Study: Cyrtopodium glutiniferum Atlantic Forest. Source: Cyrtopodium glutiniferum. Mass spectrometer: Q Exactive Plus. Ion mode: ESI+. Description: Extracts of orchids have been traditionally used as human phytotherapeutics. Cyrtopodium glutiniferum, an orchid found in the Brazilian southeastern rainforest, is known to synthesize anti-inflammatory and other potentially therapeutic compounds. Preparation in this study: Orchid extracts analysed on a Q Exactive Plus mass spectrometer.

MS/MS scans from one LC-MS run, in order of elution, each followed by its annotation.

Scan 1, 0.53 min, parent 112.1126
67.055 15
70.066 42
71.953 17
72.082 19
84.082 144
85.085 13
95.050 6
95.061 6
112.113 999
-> Ion formula C7H14N+; adduct and structure open. Possibly formed in the source.
Assigned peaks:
  67.055 = C5H7+
  70.066 = C4H8N+
  72.082 = C4H10N+
  84.082 = C5H10N+
  112.113 = C7H14N+ precursor

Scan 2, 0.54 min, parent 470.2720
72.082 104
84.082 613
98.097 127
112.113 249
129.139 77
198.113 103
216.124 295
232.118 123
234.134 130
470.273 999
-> Ion C19H40N3O10+, likely [M+H]+ of C19H39N3O10; structure open. Likely class: Organooxygen compounds.
Chance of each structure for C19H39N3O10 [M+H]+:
  O=C(CNCCCCNCCCNCC(=O)C(O)C(O)C(O)CO)C(O)C(O)C(O)CO 11%
  NCCCNCCCCNCC(=O)C(O)C(OC1OC(CO)C(O)C(O)C1O)C(O)CO (in silico) 3%
  not listed 86%
Assigned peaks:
  72.082 = C4H10N+
  84.082 = C5H10N+
  98.097 = C6H12N+
  112.113 = C7H14N+
  129.139 = C7H17N2+
  198.113 = C10H16NO3+
  216.124 = C10H18NO4+
  232.118 = C10H18NO5+
  234.134 = C10H20NO5+
  470.273 = C19H40N3O10+ precursor

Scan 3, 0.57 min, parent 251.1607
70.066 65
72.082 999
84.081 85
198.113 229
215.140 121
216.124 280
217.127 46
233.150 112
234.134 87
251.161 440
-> Ion C10H23N2O5+, likely [M+H]+ of C10H22N2O5; structure open. Likely class: Organooxygen compounds.
Chance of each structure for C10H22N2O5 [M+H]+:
  NCCCCNCC(=O)C(O)C(O)C(O)CO (in silico) 5%
  NCCCCNC1C(O)OC(CO)C(O)C1O (in silico) 4%
  NCCCCNCC1(O)OC(CO)C(O)C1O (in silico) 4%
  NCCCCNC(C=O)C(O)C(O)C(O)CO (in silico) 3%
  not listed 84%
Assigned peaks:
  70.066 = C4H8N+
  72.082 = C4H10N+
  84.081 = C5H10N+
  198.113 = C10H16NO3+
  215.140 = C10H19N2O3+
  216.124 = C10H18NO4+
  233.150 = C10H21N2O4+
  234.134 = C10H20NO5+
  251.161 = C10H23N2O5+ precursor

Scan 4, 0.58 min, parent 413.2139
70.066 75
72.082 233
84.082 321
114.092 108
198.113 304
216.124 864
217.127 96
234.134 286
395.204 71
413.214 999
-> Ion C16H33N2O10+, likely [M+H]+ of C16H32N2O10; structure open. Likely class: Organooxygen compounds.
Assigned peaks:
  70.066 = C4H8N+
  72.082 = C4H10N+
  84.082 = C5H10N+
  114.092 = C6H12NO+
  198.113 = C10H16NO3+
  216.124 = C10H18NO4+
  234.134 = C10H20NO5+
  395.204 = C16H31N2O9+
  413.214 = C16H33N2O10+ precursor

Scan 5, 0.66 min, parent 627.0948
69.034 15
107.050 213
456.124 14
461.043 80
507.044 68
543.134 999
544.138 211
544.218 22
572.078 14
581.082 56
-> Unknown.

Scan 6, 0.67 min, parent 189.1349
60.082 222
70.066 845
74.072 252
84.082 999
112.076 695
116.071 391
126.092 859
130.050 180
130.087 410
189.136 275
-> Ion formula C7H17N4O2+; adduct and structure open. Likely class: Carboxylic acids and derivatives.
Assigned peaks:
  60.082 = C3H10N+
  70.066 = C4H8N+
  84.082 = C5H10N+
  112.076 = C6H10NO+
  116.071 = C5H10NO2+
  130.087 = C6H12NO2+
  189.136 = C7H17N4O2+ precursor

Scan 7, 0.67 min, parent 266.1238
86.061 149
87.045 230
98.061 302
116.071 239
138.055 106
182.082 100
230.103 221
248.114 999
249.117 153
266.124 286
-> Ion C10H20NO7+, likely [M+H]+ of C10H19NO7; structure open. Likely class: Carboxylic acids and derivatives.
Chance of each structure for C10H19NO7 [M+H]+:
  1-[(3-carboxypropyl)amino]-1-deoxy-fructofuranose, O=C(O)CCCNCC1(O)OC(CO)C(O)C1O 27%
  O=C(O)CCCNCC1(O)OCC(O)C(O)C1O 9%
  O=C(O)CCCNC1C(O)OC(CO)C(O)C1O 6%
  O=C(O)CCCNCC(=O)C(O)C(O)C(O)CO 4%
  O=C(O)CCCNCC1OC(O)(CO)C(O)C1O 3%
  not listed 51%
Assigned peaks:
  86.061 = C4H8NO+
  87.045 = C4H7O2+
  98.061 = C5H8NO+
  116.071 = C5H10NO2+
  138.055 = C7H8NO2+
  182.082 = C9H12NO3+
  230.103 = C10H16NO5+
  248.114 = C10H18NO6+
  266.124 = C10H20NO7+ precursor

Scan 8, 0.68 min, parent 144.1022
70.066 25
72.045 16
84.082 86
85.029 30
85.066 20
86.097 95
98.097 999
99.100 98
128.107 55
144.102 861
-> Ion formula C7H14NO2+; adduct and structure open. Possibly formed in the source.
Assigned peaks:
  84.082 = C5H10N+
  86.097 = C5H12N+
  98.097 = C6H12N+
  144.102 = C7H14NO2+ precursor

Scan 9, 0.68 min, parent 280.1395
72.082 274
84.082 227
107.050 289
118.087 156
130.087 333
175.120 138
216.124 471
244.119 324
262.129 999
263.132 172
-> Ion C11H22NO7+, likely [M+H]+ of C11H21NO7; structure open. Likely class: Carboxylic acids and derivatives.
Chance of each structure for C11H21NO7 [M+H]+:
  N-(1-Deoxy-1-fructosyl)valine, CC(C)C(NCC1(O)OC(CO)C(O)C1O)C(=O)O 15%
  CC(C)C(NCC(=O)C(O)C(O)C(O)CO)C(=O)O 8%
  N-(1-deoxy-fructopyranos-1-yl)-valine betaine, CC(C)C(NCC1(O)OCC(O)C(O)C1O)C(=O)O 7%
  not listed 70%
Assigned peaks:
  72.082 = C4H10N+
  84.082 = C5H10N+
  107.050 = C7H7O+
  118.087 = C5H12NO2+
  130.087 = C6H12NO2+
  216.124 = C10H18NO4+
  244.119 = C11H18NO5+
  262.129 = C11H20NO6+

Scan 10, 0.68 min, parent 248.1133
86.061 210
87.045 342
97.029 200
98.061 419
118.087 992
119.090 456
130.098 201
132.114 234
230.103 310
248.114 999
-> Ion formula C10H18NO6+; adduct and structure open. This ion alone may not settle the call.
Assigned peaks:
  86.061 = C4H8NO+
  87.045 = C4H7O2+
  97.029 = C5H5O2+
  98.061 = C5H8NO+
  118.087 = C5H12NO2+
  230.103 = C10H16NO5+
  248.114 = C10H18NO6+ precursor

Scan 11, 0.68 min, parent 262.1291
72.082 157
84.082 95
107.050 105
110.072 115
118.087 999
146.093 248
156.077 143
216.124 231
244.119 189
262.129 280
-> Ion formula C11H20NO6+; adduct and structure open. Likely class: Carboxylic acids and derivatives.
Assigned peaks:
  72.082 = C4H10N+
  84.082 = C5H10N+
  107.050 = C7H7O+
  118.087 = C5H12NO2+
  216.124 = C10H18NO4+
  244.119 = C11H18NO5+
  262.129 = C11H20NO6+ precursor

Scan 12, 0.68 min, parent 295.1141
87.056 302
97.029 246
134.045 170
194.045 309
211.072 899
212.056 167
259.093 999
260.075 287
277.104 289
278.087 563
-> Ion C10H19N2O8+, likely [M+H]+ of C10H18N2O8; structure open.
Chance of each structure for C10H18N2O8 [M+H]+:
  Fructose-asparagine, NC(=O)CC(NCC(=O)C(O)C(O)C(O)CO)C(=O)O 19%
  NC(=O)CC(NC(C=O)C(O)C(O)C(O)CO)C(=O)O (in silico) 3%
  not listed 78%
Assigned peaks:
  87.056 = C3H7N2O+
  97.029 = C5H5O2+
  134.045 = C4H8NO4+
  194.045 = C9H8NO4+
  211.072 = C9H11N2O4+
  212.056 = C9H10NO5+
  259.093 = C10H15N2O6+
  277.104 = C10H17N2O7+

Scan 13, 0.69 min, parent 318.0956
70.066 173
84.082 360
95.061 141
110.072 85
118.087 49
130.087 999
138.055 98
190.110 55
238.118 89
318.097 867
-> Ion C11H21KNO7+, likely [M+K]+ of C11H21NO7; structure open. Likely class: Carboxylic acids and derivatives. This ion alone may not settle the call.
Assigned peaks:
  70.066 = C4H8N+
  84.082 = C5H10N+
  118.087 = C5H12NO2+
  130.087 = C6H12NO2+
  138.055 = C7H8NO2+
  318.097 = C11H21KNO7+ precursor

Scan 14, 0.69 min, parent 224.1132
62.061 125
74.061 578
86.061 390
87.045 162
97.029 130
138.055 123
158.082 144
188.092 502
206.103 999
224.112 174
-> Level 3: related to the [M+H]+ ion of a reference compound, CC(NC(C=O)C(O)C(O)C(O)CO)C(O)O, with -CH2O (-30.0106 Da). That gives C8H17NO6 ([M+H]+). The link is tentative.
Assigned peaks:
  62.061 = C2H8NO+
  74.061 = C3H8NO+
  86.061 = C4H8NO+
  97.029 = C5H5O2+
  158.082 = C7H12NO3+
  188.092 = C8H14NO4+
  206.103 = C8H16NO5+
  224.112 = C8H18NO6+ precursor

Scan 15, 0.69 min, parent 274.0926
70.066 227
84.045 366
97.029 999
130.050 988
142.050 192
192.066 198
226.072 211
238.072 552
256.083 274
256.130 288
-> Ion formula C11H16NO7+; adduct and structure open. Likely class: Carboxylic acids and derivatives.
Chance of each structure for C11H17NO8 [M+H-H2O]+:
  N-Fructosyl pyroglutamate, O=C(O)C1CCC(=O)N1CC1(O)OC(CO)C(O)C1O 12%
  O=C(O)C1CCC(=O)N1CC1(O)OCC(O)C(O)C1O 7%
  O=C(CN1C(=O)CCC1C(=O)O)C(O)C(O)C(O)CO 4%
  not listed 77%
Assigned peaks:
  70.066 = C4H8N+
  84.045 = C4H6NO+
  97.029 = C5H5O2+
  130.050 = C5H8NO3+
  142.050 = C6H8NO3+
  192.066 = C10H10NO3+
  226.072 = C10H12NO5+
  238.072 = C11H12NO5+
  256.083 = C11H14NO6+

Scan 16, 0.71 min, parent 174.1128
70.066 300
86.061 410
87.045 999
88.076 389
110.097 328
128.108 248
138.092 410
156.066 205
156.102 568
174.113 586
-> Ion C8H16NO3+, likely [M+H]+ of C8H15NO3; structure open.
Assigned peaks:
  70.066 = C4H8N+
  86.061 = C4H8NO+
  87.045 = C4H7O2+
  88.076 = C4H10NO+
  110.097 = C7H12N+
  128.108 = C7H14NO+
  138.092 = C8H12NO+
  156.102 = C8H14NO2+
  174.113 = C8H16NO3+ precursor

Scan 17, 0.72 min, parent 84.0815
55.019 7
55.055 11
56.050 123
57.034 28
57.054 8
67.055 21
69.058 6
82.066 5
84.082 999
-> Ion formula C5H10N+; adduct and structure open.
Chance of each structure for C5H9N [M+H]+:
  Pentanenitrile, CCCCC#N 16%
  2-methyl-3-methylideneazetidine, C=C1CNC1C 4%
  not listed 80%
Assigned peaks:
  55.055 = C4H7+
  56.050 = C3H6N+
  67.055 = C5H7+
  84.082 = C5H10N+ precursor

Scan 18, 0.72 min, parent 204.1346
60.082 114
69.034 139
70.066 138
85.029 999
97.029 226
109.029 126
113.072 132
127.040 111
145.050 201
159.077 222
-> Level 4: C8H18N3O3+.
Assigned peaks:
  60.082 = C3H10N+
  69.034 = C4H5O+
  70.066 = C4H8N+
  85.029 = C4H5O2+
  97.029 = C5H5O2+
  109.029 = C6H5O2+
  113.072 = C5H9N2O+
  159.077 = C6H11N2O3+

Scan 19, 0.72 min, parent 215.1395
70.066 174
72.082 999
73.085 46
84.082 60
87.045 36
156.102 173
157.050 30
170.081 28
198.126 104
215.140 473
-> Ion C10H19N2O3+, likely [M+H]+ of C10H18N2O3; structure open. Likely class: Carboxylic acids and derivatives.
Assigned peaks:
  70.066 = C4H8N+
  72.082 = C4H10N+
  84.082 = C5H10N+
  156.102 = C8H14NO2+
  215.140 = C10H19N2O3+ precursor

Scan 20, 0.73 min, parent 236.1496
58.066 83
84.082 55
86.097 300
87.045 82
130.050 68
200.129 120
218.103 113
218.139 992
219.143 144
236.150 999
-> Ion C10H22NO5+, likely [M+H]+ of C10H21NO5; structure open.
Assigned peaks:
  58.066 = C3H8N+
  84.082 = C5H10N+
  86.097 = C5H12N+
  87.045 = C4H7O2+
  200.129 = C10H18NO3+
  218.139 = C10H20NO4+
  236.150 = C10H22NO5+ precursor

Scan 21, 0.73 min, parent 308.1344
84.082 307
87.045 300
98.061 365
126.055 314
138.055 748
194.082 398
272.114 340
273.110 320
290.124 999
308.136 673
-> Ion formula C12H22NO8+; adduct and structure open.
Assigned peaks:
  84.082 = C5H10N+
  87.045 = C4H7O2+
  98.061 = C5H8NO+
  126.055 = C6H8NO2+
  138.055 = C7H8NO2+
  194.082 = C10H12NO3+
  272.114 = C12H18NO6+
  290.124 = C12H20NO7+
  308.136 = C12H22NO8+ precursor

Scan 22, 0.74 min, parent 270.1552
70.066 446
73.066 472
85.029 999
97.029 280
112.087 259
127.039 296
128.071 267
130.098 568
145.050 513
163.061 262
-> Ion formula C10H24NO7+; adduct and structure open.
Assigned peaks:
  73.066 = C4H9O+
  85.029 = C4H5O2+
  97.029 = C5H5O2+
  127.039 = C6H7O3+
  145.050 = C6H9O4+

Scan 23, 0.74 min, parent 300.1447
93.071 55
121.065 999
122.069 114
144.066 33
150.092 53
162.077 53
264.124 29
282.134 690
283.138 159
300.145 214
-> Ion C14H22NO6+, likely [M+H]+ of C14H21NO6; structure open.
Chance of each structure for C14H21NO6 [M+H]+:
  Oc1ccc(CCNCC2(O)OCC(O)C(O)C2O)cc1 (in silico) 6%
  OCC1OC(O)(CNCCc2ccc(O)cc2)C(O)C1O (in silico) 5%
  not listed 89%
Assigned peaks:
  93.071 = C7H9+
  121.065 = C8H9O+
  150.092 = C9H12NO+
  162.077 = C6H12NO4+
  282.134 = C14H20NO5+
  300.145 = C14H22NO6+ precursor

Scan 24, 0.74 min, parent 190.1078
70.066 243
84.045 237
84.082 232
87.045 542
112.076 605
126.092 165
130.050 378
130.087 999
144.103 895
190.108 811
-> Ion formula C8H16NO4+; adduct and structure open.
Assigned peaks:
  70.066 = C4H8N+
  84.045 = C4H6NO+
  84.082 = C5H10N+
  87.045 = C4H7O2+
  112.076 = C6H10NO+
  126.092 = C7H12NO+
  130.050 = C5H8NO3+
  130.087 = C6H12NO2+
  144.103 = C7H14NO2+
  190.108 = C8H16NO4+ precursor

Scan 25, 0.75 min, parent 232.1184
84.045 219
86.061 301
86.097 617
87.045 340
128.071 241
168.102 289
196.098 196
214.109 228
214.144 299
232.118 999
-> Ion formula C10H18NO5+; adduct and structure open.
Assigned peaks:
  84.045 = C4H6NO+
  86.061 = C4H8NO+
  86.097 = C5H12N+
  87.045 = C4H7O2+
  128.071 = C6H10NO2+
  168.102 = C9H14NO2+
  196.098 = C10H14NO3+
  214.109 = C10H16NO4+
  232.118 = C10H18NO5+ precursor

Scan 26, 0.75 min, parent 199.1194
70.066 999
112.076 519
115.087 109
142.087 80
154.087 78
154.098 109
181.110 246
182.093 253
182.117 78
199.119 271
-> Ion formula C8H15N4O2+; adduct and structure open.
Assigned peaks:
  70.066 = C4H8N+
  112.076 = C6H10NO+
  115.087 = C5H11N2O+
  142.087 = C7H12NO2+
  154.098 = C7H12N3O+
  181.110 = C8H13N4O+
  182.093 = C8H12N3O2+
  199.119 = C8H15N4O2+ precursor

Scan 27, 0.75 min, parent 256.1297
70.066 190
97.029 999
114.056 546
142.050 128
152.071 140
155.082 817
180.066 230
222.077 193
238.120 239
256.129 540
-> Unassigned.

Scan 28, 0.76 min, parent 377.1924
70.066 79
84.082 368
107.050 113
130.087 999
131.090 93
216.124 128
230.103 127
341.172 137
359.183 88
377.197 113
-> Ion C16H29N2O8+, likely [M+H]+ of C16H28N2O8; structure open.
Assigned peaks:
  70.066 = C4H8N+
  84.082 = C5H10N+
  107.050 = C7H7O+
  130.087 = C6H12NO2+
  216.124 = C10H18NO4+
  230.103 = C10H16NO5+
  341.172 = C16H25N2O6+
  359.183 = C16H27N2O7+
  377.197 = C16H29N2O8+ precursor

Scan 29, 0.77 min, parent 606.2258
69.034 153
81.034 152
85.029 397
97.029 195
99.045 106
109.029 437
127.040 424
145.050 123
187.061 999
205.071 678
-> Ion C22H40NO18+, likely [M+NH4]+ of C22H36O18; structure open. Likely class: Organooxygen compounds.
Assigned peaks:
  69.034 = C4H5O+
  81.034 = C5H5O+
  85.029 = C4H5O2+
  97.029 = C5H5O2+
  99.045 = C5H7O2+
  109.029 = C6H5O2+
  127.040 = C6H7O3+
  145.050 = C6H9O4+
  187.061 = C8H11O5+
  205.071 = C8H13O6+

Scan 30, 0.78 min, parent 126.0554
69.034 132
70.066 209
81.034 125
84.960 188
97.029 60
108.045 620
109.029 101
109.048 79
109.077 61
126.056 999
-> Ion C6H8NO2+, likely [M+H]+ of C6H7NO2; structure open. Likely class: Phenols.
Chance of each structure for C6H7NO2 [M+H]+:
  4-aminobenzene-1,3-diol, Nc1ccc(O)cc1O 7%
  4-Aminocatechol, Nc1ccc(O)c(O)c1 7%
  3-aminobenzene-1,2-diol, Nc1cccc(O)c1O 7%
  2-aminobenzene-1,3-diol, Nc1c(O)cccc1O 5%
  aminohydroquinone, Nc1cc(O)ccc1O 4%
  not listed 70%
Assigned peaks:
  69.034 = C4H5O+
  70.066 = C4H8N+
  81.034 = C5H5O+
  97.029 = C5H5O2+
  108.045 = C6H6NO+
  109.029 = C6H5O2+
  126.056 = C6H8NO2+ precursor

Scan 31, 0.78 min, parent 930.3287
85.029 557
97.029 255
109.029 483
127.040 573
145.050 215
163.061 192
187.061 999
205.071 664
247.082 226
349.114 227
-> Ion C34H60NO28+, likely [M+NH4]+ of C34H56O28; structure open. Likely class: Organooxygen compounds.
Assigned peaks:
  85.029 = C4H5O2+
  97.029 = C5H5O2+
  109.029 = C6H5O2+
  127.040 = C6H7O3+
  145.050 = C6H9O4+
  163.061 = C6H11O5+
  187.061 = C8H11O5+
  205.071 = C8H13O6+
  247.082 = C10H15O7+
  349.114 = C14H21O10+

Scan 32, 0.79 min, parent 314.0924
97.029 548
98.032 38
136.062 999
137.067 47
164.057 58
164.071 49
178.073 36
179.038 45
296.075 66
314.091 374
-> Formula C11H15N5O4S, ion [M+H]+. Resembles 5'-Deoxy-5'-(methylsulfinyl)adenosine (CS(=O)CC1OC(n2cnc3c(N)ncnc32)C(O)C1O) but not peak for peak; possibly an isomer. Class: Nucleosides, nucleotides, and analogues / 5'-deoxyribonucleosides.
Assigned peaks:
  97.029 = C5H5O2+
  136.062 = C5H6N5+
  164.057 = C6H6N5O+
  178.073 = C7H8N5O+
  314.091 = C11H16N5O4S+ precursor

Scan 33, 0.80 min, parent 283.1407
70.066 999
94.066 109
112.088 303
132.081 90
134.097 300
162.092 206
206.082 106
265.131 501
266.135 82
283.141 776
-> Ion formula C12H19N4O4+; adduct and structure open. Likely class: Carboxylic acids and derivatives.
Assigned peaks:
  70.066 = C4H8N+
  94.066 = C6H8N+
  112.088 = C5H10N3+
  132.081 = C9H10N+
  134.097 = C9H12N+
  162.092 = C10H12NO+
  206.082 = C11H12NO3+
  265.131 = C12H17N4O3+
  283.141 = C12H19N4O4+ precursor

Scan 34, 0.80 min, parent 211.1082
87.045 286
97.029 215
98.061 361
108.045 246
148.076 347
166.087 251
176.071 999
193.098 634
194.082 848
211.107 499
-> Ion formula C10H15N2O3+; adduct and structure open.
Assigned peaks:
  87.045 = C4H7O2+
  97.029 = C5H5O2+
  98.061 = C5H8NO+
  108.045 = C6H6NO+
  148.076 = C9H10NO+
  166.087 = C9H12NO2+
  176.071 = C10H10NO2+
  193.098 = C10H13N2O2+
  194.082 = C10H12NO3+
  211.107 = C10H15N2O3+ precursor

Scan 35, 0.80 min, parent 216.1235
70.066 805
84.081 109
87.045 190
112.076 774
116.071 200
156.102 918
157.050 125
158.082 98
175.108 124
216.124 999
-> Ion formula C10H18NO4+; adduct and structure open.
Assigned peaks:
  70.066 = C4H8N+
  84.081 = C5H10N+
  87.045 = C4H7O2+
  112.076 = C6H10NO+
  116.071 = C5H10NO2+
  156.102 = C8H14NO2+
  157.050 = C7H9O4+
  158.082 = C7H12NO3+
  216.124 = C10H18NO4+ precursor

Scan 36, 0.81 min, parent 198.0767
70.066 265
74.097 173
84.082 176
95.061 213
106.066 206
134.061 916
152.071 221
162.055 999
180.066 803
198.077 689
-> Ion formula C9H12NO4+; adduct and structure open.
Assigned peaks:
  70.066 = C4H8N+
  84.082 = C5H10N+
  106.066 = C7H8N+
  134.061 = C8H8NO+
  152.071 = C8H10NO2+
  162.055 = C9H8NO2+
  180.066 = C9H10NO3+
  198.077 = C9H12NO4+ precursor

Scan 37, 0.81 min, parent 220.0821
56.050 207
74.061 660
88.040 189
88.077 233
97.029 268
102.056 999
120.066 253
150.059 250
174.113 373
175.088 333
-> Ion C8H14NO6+, likely [M+H]+ of C8H13NO6; structure open. Likely class: Carboxylic acids and derivatives.
Chance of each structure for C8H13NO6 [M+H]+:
  O-succinyl-homoserine, NC(CCOC(=O)CCC(=O)O)C(=O)O 16%
  2-(3-carboxypropanoylamino)-3-hydroxybutanoic acid, CC(O)C(NC(=O)CCC(=O)O)C(=O)O (in silico) 5%
  not listed 79%
Assigned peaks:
  56.050 = C3H6N+
  74.061 = C3H8NO+
  88.040 = C3H6NO2+
  88.077 = C4H10NO+
  97.029 = C5H5O2+
  102.056 = C4H8NO2+
  120.066 = C4H10NO3+

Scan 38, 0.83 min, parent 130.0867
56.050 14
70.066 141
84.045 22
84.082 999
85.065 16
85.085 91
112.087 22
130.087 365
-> Ion C6H12NO2+, likely [M+H]+ of C6H11NO2; structure open. Likely class: Carboxylic acids and derivatives.
Chance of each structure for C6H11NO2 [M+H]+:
  Pipecolic acid, O=C(O)C1CCCCN1 31%
  not listed 69%
Assigned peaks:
  70.066 = C4H8N+
  84.082 = C5H10N+
  130.087 = C6H12NO2+ precursor
